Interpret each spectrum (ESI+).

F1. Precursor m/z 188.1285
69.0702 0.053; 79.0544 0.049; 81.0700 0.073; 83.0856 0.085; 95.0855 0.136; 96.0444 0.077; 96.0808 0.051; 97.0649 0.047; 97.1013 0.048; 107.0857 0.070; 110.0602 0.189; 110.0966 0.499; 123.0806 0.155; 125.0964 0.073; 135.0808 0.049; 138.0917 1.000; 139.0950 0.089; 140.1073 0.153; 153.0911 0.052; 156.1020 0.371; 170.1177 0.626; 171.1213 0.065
Main product ions: 170.1177 C9H16NO2+, 156.1020 C8H14NO2+, 138.0917 C8H12NO+, 110.0966 C7H12N+. Likely formula C9H17NO3 ([M+H]+, ion C9H18NO3+). (p = 0.97). Observed at 152 s.

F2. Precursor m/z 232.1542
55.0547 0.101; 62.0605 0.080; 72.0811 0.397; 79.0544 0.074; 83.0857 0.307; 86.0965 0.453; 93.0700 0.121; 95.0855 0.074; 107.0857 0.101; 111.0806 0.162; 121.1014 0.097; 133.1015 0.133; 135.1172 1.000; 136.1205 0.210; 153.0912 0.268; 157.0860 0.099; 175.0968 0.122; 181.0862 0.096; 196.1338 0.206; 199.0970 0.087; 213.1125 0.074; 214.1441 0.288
Peaks explained: 214.1441 C11H20NO3+, 153.0912 C9H13O2+, 135.1172 C10H15+, 86.0965 C5H12N+, 83.0857 C6H11+, 72.0811 C4H10N+. The ion is C11H22NO4+. (p = 0.99). Observed at 154 s.

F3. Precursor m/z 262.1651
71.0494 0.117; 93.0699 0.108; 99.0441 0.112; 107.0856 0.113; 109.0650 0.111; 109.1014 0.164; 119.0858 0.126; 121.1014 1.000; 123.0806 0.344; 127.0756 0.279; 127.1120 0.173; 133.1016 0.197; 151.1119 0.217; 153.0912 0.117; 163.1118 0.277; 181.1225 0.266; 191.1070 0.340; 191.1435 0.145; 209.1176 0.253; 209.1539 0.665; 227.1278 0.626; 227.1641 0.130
Peaks explained: 227.1278 C12H19O4+, 191.1070 C12H15O2+, 163.1118 C11H15O+, 127.0756 C7H11O2+, 123.0806 C8H11O+, 121.1014 C9H13+. Likely formula C12H20O5 ([M+NH4]+, ion C12H24NO5+). (p = 0.98). Observed at 156 s.

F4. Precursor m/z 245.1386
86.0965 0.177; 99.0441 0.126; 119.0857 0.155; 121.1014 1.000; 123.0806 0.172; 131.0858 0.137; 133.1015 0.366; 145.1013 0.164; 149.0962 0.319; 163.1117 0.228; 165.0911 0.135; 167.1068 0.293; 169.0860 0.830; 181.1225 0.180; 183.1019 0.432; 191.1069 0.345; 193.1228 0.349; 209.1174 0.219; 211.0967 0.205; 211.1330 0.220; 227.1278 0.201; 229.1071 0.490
Fragments: 169.0860 C9H13O3+, 121.1014 C9H13+. Level 4: C12H20O5 | [M+H]+. Observed at 157 s.

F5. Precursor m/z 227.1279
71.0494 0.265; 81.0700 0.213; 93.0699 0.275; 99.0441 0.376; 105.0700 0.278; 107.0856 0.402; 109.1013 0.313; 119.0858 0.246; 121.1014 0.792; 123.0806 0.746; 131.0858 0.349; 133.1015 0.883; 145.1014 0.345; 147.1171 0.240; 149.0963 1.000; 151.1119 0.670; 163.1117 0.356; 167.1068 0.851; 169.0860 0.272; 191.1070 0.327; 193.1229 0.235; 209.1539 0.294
Main product ions: 149.0963 C10H13O+, 133.1015 C10H13+. The ion is C12H19O4+. (p = 1.00). Observed at 158 s.

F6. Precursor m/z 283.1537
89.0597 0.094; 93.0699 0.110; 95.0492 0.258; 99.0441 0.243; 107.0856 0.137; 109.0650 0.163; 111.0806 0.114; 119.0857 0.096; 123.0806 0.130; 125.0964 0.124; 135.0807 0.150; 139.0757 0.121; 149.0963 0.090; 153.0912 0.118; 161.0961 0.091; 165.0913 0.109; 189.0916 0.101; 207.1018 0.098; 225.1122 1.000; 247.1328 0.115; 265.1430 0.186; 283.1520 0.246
Peaks explained: 265.1430 C15H21O4+, 225.1122 C12H17O4+, 135.0807 C9H11O+, 109.0650 C7H9O+, 99.0441 C5H7O2+, 95.0492 C6H7O+. Tentative composition C15H23O5+. (p = 0.77). Observed at 161 s.

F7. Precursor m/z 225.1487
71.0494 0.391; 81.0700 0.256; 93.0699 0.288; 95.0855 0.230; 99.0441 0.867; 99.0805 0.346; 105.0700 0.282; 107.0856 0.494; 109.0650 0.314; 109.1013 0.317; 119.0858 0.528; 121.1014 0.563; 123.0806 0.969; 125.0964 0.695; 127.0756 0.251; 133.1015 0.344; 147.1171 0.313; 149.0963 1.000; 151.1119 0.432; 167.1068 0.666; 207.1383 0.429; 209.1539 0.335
Peaks explained: 149.0963 C10H13O+, 123.0806 C8H11O+. The ion is C13H21O3+. (p = 1.00). Observed at 162 s.

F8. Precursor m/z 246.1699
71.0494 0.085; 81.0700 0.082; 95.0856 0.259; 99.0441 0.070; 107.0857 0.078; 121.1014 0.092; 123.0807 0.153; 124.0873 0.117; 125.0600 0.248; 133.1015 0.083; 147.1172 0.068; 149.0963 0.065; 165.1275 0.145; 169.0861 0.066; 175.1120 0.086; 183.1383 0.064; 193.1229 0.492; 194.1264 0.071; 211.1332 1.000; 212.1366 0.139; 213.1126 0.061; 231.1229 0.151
Fragment formulas: 211.1332 C12H19O3+, 193.1229 C12H17O2+, 95.0856 C7H11+. Likely formula C12H20O4 ([M+NH4]+, ion C12H24NO4+). (p = 0.97). Observed at 164 s.

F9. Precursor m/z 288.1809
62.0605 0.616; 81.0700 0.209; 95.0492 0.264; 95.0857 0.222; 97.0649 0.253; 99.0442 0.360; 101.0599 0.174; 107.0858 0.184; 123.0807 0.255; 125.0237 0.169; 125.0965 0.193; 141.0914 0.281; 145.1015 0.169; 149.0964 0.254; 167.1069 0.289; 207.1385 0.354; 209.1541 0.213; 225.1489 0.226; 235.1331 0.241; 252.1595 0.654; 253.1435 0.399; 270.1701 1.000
Assigned ions: 270.1701 C14H24NO4+, 253.1435 C14H21O4+, 252.1595 C14H22NO3+, 207.1385 C13H19O2+, 99.0442 C5H7O2+, 62.0605 C2H8NO+. The ion is C14H26NO5+. (p = 0.97). Observed at 165 s.

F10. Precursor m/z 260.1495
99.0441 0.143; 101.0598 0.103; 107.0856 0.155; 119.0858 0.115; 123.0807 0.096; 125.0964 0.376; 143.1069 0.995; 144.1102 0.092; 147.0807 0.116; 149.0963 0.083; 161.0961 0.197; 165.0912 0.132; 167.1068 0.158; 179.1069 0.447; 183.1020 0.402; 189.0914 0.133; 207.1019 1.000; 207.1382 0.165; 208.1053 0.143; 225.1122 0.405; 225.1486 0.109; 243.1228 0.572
Peaks explained: 243.1228 C12H19O5+, 225.1122 C12H17O4+, 207.1019 C12H15O3+, 183.1020 C10H15O3+, 179.1069 C11H15O2+, 143.1069 C8H15O2+. Likely formula C12H18O5 ([M+NH4]+, ion C12H22NO5+). (p = 0.99). Observed at 165 s.

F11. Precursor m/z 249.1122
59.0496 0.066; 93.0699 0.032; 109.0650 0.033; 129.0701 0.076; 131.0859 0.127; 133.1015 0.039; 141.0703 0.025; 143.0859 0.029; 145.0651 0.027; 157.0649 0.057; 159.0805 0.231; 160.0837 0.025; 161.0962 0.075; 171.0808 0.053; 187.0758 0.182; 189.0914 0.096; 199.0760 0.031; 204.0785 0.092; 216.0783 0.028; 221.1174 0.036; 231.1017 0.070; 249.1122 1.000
Peaks explained: 189.0914 C12H13O2+, 187.0758 C12H11O2+, 161.0962 C11H13O+, 159.0805 C11H11O+, 131.0859 C10H11+, 129.0701 C10H9+. The ion is C14H17O4+. (p = 1.00). Observed at 169 s.

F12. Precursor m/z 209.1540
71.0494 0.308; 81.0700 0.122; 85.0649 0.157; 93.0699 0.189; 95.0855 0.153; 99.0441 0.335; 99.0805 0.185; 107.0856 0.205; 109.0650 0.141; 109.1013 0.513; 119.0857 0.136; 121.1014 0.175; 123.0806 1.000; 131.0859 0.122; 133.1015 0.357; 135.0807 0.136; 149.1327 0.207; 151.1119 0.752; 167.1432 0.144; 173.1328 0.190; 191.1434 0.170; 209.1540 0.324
The ion is C13H21O2+. (p = 1.00). Observed at 170 s.

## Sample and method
Species: Homo sapiens
MS platform: Q Exactive
Study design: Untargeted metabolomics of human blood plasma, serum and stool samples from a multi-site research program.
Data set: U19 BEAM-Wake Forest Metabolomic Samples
Tags: Serum, Plasma, Fecal
